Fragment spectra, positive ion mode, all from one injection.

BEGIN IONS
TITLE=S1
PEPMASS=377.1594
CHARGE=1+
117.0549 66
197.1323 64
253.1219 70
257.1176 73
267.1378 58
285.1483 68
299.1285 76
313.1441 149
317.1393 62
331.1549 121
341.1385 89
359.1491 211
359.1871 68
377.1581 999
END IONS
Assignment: The ion is C20H25O7+. Confidence 1.00. Eluted at 348 s.
Fragment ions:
- 117.0549 C5H9O3+
- 197.1323 C15H17+
- 253.1219 C17H17O2+
- 257.1176 C16H17O3+
- 267.1378 C18H19O2+
- 285.1483 C18H21O3+
- 299.1285 C18H19O4+
- 313.1441 C19H21O4+
- 317.1393 C18H21O5+
- 331.1549 C19H23O5+
- 341.1385 C20H21O5+
- 359.1491 C20H23O6+
- 377.1581 C20H25O7+ (precursor)

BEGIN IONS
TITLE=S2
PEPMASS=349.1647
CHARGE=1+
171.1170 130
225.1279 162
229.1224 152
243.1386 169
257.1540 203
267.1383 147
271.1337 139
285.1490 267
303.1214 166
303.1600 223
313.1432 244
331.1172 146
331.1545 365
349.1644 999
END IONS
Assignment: The ion is C19H25O6+. Confidence 1.00. Eluted at 349 s.
Fragment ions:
- 171.1170 C13H15+
- 225.1279 C16H17O+
- 229.1224 C15H17O2+
- 243.1386 C16H19O2+
- 257.1540 C17H21O2+
- 267.1383 C18H19O2+
- 271.1337 C17H19O3+
- 285.1490 C18H21O3+
- 303.1600 C18H23O4+
- 313.1432 C19H21O4+
- 331.1545 C19H23O5+
- 349.1644 C19H25O6+ (precursor)

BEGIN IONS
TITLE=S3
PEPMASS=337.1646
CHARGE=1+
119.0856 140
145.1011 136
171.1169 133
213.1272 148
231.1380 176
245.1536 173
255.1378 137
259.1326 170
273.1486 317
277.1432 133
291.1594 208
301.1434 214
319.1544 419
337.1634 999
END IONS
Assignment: C18H25O6+; most likely C18H24O6 as [M+H]+. No structure assigned. Confidence 0.96. Eluted at 357 s.
Fragment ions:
- 119.0856 C9H11+
- 145.1011 C11H13+
- 171.1169 C13H15+
- 213.1272 C15H17O+
- 231.1380 C15H19O2+
- 245.1536 C16H21O2+
- 255.1378 C17H19O2+
- 259.1326 C16H19O3+
- 273.1486 C17H21O3+
- 277.1432 C16H21O4+
- 291.1594 C17H23O4+
- 301.1434 C18H21O4+
- 319.1544 C18H23O5+
- 337.1634 C18H25O6+ (precursor)

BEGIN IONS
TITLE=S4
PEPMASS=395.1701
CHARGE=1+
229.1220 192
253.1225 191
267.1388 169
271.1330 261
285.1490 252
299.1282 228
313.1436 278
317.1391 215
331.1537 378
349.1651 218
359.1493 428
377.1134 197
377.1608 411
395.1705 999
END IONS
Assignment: C20H27O8+; most likely C20H26O8 as [M+H]+. No structure assigned. Confidence 0.86. Eluted at 328 s.
Fragment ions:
- 229.1220 C15H17O2+
- 253.1225 C17H17O2+
- 267.1388 C18H19O2+
- 271.1330 C17H19O3+
- 285.1490 C18H21O3+
- 299.1282 C18H19O4+
- 313.1436 C19H21O4+
- 317.1391 C18H21O5+
- 331.1537 C19H23O5+
- 349.1651 C19H25O6+
- 359.1493 C20H23O6+
- 377.1608 C20H25O7+
- 395.1705 C20H27O8+ (precursor)

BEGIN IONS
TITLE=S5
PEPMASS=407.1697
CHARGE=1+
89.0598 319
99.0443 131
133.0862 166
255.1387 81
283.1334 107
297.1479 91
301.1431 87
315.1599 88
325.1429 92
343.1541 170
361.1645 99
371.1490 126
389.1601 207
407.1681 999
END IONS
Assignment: C21H27O8+; most likely C21H26O8 as [M+H]+. No structure assigned. Confidence 0.89. Eluted at 354 s.
Fragment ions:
- 89.0598 C4H9O2+
- 99.0443 C5H7O2+
- 133.0862 C6H13O3+
- 255.1387 C17H19O2+
- 283.1334 C18H19O3+
- 297.1479 C19H21O3+
- 301.1431 C18H21O4+
- 315.1599 C19H23O4+
- 325.1429 C20H21O4+
- 343.1541 C20H23O5+
- 361.1645 C20H25O6+
- 371.1490 C21H23O6+
- 389.1601 C21H25O7+
- 407.1681 C21H27O8+ (precursor)

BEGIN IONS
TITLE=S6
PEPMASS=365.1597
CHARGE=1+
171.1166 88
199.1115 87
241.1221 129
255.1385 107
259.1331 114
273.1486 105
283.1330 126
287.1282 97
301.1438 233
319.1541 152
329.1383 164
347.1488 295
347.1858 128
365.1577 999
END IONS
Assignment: The ion is C19H25O7+. Confidence 1.00. Eluted at 346 s.
Fragment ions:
- 171.1166 C13H15+
- 199.1115 C14H15O+
- 241.1221 C16H17O2+
- 255.1385 C17H19O2+
- 259.1331 C16H19O3+
- 273.1486 C17H21O3+
- 283.1330 C18H19O3+
- 287.1282 C17H19O4+
- 301.1438 C18H21O4+
- 319.1541 C18H23O5+
- 329.1383 C19H21O5+
- 347.1488 C19H23O6+
- 365.1577 C19H25O7+ (precursor)

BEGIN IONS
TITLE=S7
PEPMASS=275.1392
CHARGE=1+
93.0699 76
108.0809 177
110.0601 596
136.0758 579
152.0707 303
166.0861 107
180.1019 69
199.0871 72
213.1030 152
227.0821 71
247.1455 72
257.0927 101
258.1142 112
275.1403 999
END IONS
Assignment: Best ion formula, uncertain: C15H19N2O3+. Confidence 0.88. Eluted at 324 s.
Fragment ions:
- 93.0699 C7H9+
- 108.0809 C7H10N+
- 110.0601 C6H8NO+
- 136.0758 C8H10NO+
- 152.0707 C8H10NO2+
- 166.0861 C9H12NO2+
- 180.1019 C10H14NO2+
- 199.0871 C12H11N2O+
- 213.1030 C13H13N2O+
- 227.0821 C13H11N2O2+
- 275.1403 C15H19N2O3+ (precursor)

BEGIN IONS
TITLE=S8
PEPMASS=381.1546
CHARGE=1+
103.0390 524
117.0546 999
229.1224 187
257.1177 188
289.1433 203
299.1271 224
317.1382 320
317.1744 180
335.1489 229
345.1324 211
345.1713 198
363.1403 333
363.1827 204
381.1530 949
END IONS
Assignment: C19H25O8+; most likely C19H24O8 as [M+H]+. No structure assigned. Confidence 0.94. Eluted at 336 s.
Fragment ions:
- 103.0390 C4H7O3+
- 117.0546 C5H9O3+
- 229.1224 C15H17O2+
- 257.1177 C16H17O3+
- 289.1433 C17H21O4+
- 299.1271 C18H19O4+
- 317.1382 C18H21O5+
- 335.1489 C18H23O6+
- 345.1324 C19H21O6+
- 381.1530 C19H25O8+ (precursor)

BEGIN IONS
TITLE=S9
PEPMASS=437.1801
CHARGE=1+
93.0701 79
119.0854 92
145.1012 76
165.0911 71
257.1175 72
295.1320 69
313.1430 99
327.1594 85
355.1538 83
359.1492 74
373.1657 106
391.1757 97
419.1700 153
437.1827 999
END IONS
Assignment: Best ion formula, uncertain: C22H29O9+. Confidence 0.81. Eluted at 351 s.
Fragment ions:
- 93.0701 C7H9+
- 119.0854 C9H11+
- 145.1012 C11H13+
- 165.0911 C10H13O2+
- 257.1175 C16H17O3+
- 313.1430 C19H21O4+
- 327.1594 C20H23O4+
- 355.1538 C21H23O5+
- 359.1492 C20H23O6+
- 373.1657 C21H25O6+
- 391.1757 C21H27O7+
- 419.1700 C22H27O8+
- 437.1827 C22H29O9+ (precursor)

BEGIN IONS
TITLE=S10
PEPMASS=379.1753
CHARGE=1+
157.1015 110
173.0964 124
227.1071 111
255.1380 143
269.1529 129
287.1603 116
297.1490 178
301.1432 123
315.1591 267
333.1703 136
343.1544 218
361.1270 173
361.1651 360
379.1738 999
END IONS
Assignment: C20H27O7+; most likely C20H26O7 as [M+H]+. No structure assigned. Confidence 0.93. Eluted at 355 s.
Fragment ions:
- 157.1015 C12H13+
- 173.0964 C12H13O+
- 227.1071 C15H15O2+
- 255.1380 C17H19O2+
- 269.1529 C18H21O2+
- 297.1490 C19H21O3+
- 301.1432 C18H21O4+
- 315.1591 C19H23O4+
- 333.1703 C19H25O5+
- 343.1544 C20H23O5+
- 361.1651 C20H25O6+
- 379.1738 C20H27O7+ (precursor)

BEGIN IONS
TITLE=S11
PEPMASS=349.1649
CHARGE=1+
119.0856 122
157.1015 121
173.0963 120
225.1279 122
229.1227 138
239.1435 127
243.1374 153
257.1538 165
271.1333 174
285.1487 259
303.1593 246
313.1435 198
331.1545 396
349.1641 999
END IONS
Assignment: The ion is C19H25O6+. Confidence 1.00. Eluted at 357 s.
Fragment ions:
- 119.0856 C9H11+
- 157.1015 C12H13+
- 173.0963 C12H13O+
- 225.1279 C16H17O+
- 229.1227 C15H17O2+
- 239.1435 C17H19O+
- 243.1374 C16H19O2+
- 257.1538 C17H21O2+
- 271.1333 C17H19O3+
- 285.1487 C18H21O3+
- 303.1593 C18H23O4+
- 313.1435 C19H21O4+
- 331.1545 C19H23O5+
- 349.1641 C19H25O6+ (precursor)

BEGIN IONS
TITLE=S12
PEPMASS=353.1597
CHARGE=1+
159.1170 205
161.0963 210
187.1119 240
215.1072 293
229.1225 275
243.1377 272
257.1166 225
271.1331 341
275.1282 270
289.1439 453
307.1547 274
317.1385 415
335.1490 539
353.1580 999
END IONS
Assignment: C18H25O7+; most likely C18H24O7 as [M+H]+. No structure assigned. Confidence 0.83. Eluted at 347 s.
Fragment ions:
- 159.1170 C12H15+
- 161.0963 C11H13O+
- 187.1119 C13H15O+
- 215.1072 C14H15O2+
- 229.1225 C15H17O2+
- 243.1377 C16H19O2+
- 257.1166 C16H17O3+
- 271.1331 C17H19O3+
- 275.1282 C16H19O4+
- 289.1439 C17H21O4+
- 307.1547 C17H23O5+
- 317.1385 C18H21O5+
- 335.1490 C18H23O6+
- 353.1580 C18H25O7+ (precursor)

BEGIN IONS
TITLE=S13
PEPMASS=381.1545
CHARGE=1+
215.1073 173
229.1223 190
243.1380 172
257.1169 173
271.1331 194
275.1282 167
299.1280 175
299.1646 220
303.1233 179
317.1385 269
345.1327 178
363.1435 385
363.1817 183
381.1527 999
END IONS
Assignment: C19H25O8+; most likely C19H24O8 as [M+H]+. No structure assigned. Confidence 0.89. Eluted at 342 s.
Fragment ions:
- 215.1073 C14H15O2+
- 229.1223 C15H17O2+
- 243.1380 C16H19O2+
- 257.1169 C16H17O3+
- 271.1331 C17H19O3+
- 275.1282 C16H19O4+
- 299.1280 C18H19O4+
- 303.1233 C17H19O5+
- 317.1385 C18H21O5+
- 345.1327 C19H21O6+
- 363.1435 C19H23O7+
- 381.1527 C19H25O8+ (precursor)

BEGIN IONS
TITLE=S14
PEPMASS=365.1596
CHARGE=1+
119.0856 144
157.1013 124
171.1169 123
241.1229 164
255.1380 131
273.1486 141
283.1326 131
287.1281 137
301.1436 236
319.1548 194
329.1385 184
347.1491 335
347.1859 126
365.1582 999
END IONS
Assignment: C19H25O7+; most likely C19H24O7 as [M+H]+. No structure assigned. Confidence 0.88. Eluted at 352 s.
Fragment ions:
- 119.0856 C9H11+
- 157.1013 C12H13+
- 171.1169 C13H15+
- 241.1229 C16H17O2+
- 255.1380 C17H19O2+
- 273.1486 C17H21O3+
- 283.1326 C18H19O3+
- 287.1281 C17H19O4+
- 301.1436 C18H21O4+
- 319.1548 C18H23O5+
- 329.1385 C19H21O5+
- 347.1491 C19H23O6+
- 365.1582 C19H25O7+ (precursor)

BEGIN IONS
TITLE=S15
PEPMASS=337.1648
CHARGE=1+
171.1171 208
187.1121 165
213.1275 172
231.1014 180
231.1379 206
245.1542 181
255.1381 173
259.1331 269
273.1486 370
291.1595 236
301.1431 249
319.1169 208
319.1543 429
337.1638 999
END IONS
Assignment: The ion is C18H25O6+. Confidence 1.00. Eluted at 348 s.
Fragment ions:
- 171.1171 C13H15+
- 187.1121 C13H15O+
- 213.1275 C15H17O+
- 231.1014 C14H15O3+
- 231.1379 C15H19O2+
- 245.1542 C16H21O2+
- 255.1381 C17H19O2+
- 259.1331 C16H19O3+
- 273.1486 C17H21O3+
- 291.1595 C17H23O4+
- 301.1431 C18H21O4+
- 319.1543 C18H23O5+
- 337.1638 C18H25O6+ (precursor)

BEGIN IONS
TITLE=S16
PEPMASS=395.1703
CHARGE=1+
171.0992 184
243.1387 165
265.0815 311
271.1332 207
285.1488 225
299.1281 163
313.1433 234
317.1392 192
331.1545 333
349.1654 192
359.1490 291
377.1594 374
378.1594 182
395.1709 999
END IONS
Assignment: C20H27O8+; most likely C20H26O8 as [M+H]+. No structure assigned. Confidence 0.93. Eluted at 346 s.
Fragment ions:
- 243.1387 C16H19O2+
- 271.1332 C17H19O3+
- 285.1488 C18H21O3+
- 299.1281 C18H19O4+
- 313.1433 C19H21O4+
- 317.1392 C18H21O5+
- 331.1545 C19H23O5+
- 349.1654 C19H25O6+
- 359.1490 C20H23O6+
- 377.1594 C20H25O7+
- 395.1709 C20H27O8+ (precursor)

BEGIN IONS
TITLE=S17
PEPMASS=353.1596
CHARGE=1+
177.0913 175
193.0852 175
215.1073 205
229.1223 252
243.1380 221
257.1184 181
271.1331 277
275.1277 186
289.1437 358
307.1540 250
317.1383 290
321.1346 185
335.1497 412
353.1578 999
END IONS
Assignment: C18H25O7+; most likely C18H24O7 as [M+H]+. No structure assigned. Confidence 0.84. Eluted at 353 s.
Fragment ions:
- 177.0913 C11H13O2+
- 193.0852 C11H13O3+
- 215.1073 C14H15O2+
- 229.1223 C15H17O2+
- 243.1380 C16H19O2+
- 257.1184 C16H17O3+
- 271.1331 C17H19O3+
- 275.1277 C16H19O4+
- 289.1437 C17H21O4+
- 307.1540 C17H23O5+
- 317.1383 C18H21O5+
- 335.1497 C18H23O6+
- 353.1578 C18H25O7+ (precursor)

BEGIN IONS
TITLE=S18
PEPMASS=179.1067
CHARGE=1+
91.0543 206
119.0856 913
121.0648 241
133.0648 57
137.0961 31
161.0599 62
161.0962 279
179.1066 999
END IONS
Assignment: The ion is C11H15O2+. Confidence 1.00. Eluted at 330 s.
Fragment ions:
- 91.0543 C7H7+
- 119.0856 C9H11+
- 121.0648 C8H9O+
- 133.0648 C9H9O+
- 161.0962 C11H13O+
- 179.1066 C11H15O2+ (precursor)

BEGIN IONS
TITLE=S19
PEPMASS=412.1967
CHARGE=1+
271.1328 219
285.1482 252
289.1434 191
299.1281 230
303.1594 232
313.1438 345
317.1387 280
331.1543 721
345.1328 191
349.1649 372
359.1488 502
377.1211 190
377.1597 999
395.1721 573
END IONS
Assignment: C20H30NO8+; most likely C20H26O8 as [M+NH4]+. No structure assigned. Confidence 0.97. Eluted at 351 s.
Fragment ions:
- 271.1328 C17H19O3+
- 285.1482 C18H21O3+
- 289.1434 C17H21O4+
- 299.1281 C18H19O4+
- 303.1594 C18H23O4+
- 313.1438 C19H21O4+
- 317.1387 C18H21O5+
- 331.1543 C19H23O5+
- 345.1328 C19H21O6+
- 349.1649 C19H25O6+
- 359.1488 C20H23O6+
- 377.1597 C20H25O7+

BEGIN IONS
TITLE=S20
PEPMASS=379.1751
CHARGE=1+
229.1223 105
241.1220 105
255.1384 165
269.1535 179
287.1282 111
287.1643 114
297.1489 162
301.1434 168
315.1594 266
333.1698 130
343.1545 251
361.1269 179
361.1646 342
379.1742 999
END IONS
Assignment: C20H27O7+; most likely C20H26O7 as [M+H]+. No structure assigned. Confidence 0.91. Eluted at 347 s.
Fragment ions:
- 229.1223 C15H17O2+
- 241.1220 C16H17O2+
- 255.1384 C17H19O2+
- 269.1535 C18H21O2+
- 287.1282 C17H19O4+
- 287.1643 C18H23O3+
- 297.1489 C19H21O3+
- 301.1434 C18H21O4+
- 315.1594 C19H23O4+
- 333.1698 C19H25O5+
- 343.1545 C20H23O5+
- 361.1646 C20H25O6+
- 379.1742 C20H27O7+ (precursor)

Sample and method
Source given for the study: environmental samples
Instrument: Q Exactive
Material: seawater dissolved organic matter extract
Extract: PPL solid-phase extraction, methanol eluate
Setting: dark incubation experiment
Dataset: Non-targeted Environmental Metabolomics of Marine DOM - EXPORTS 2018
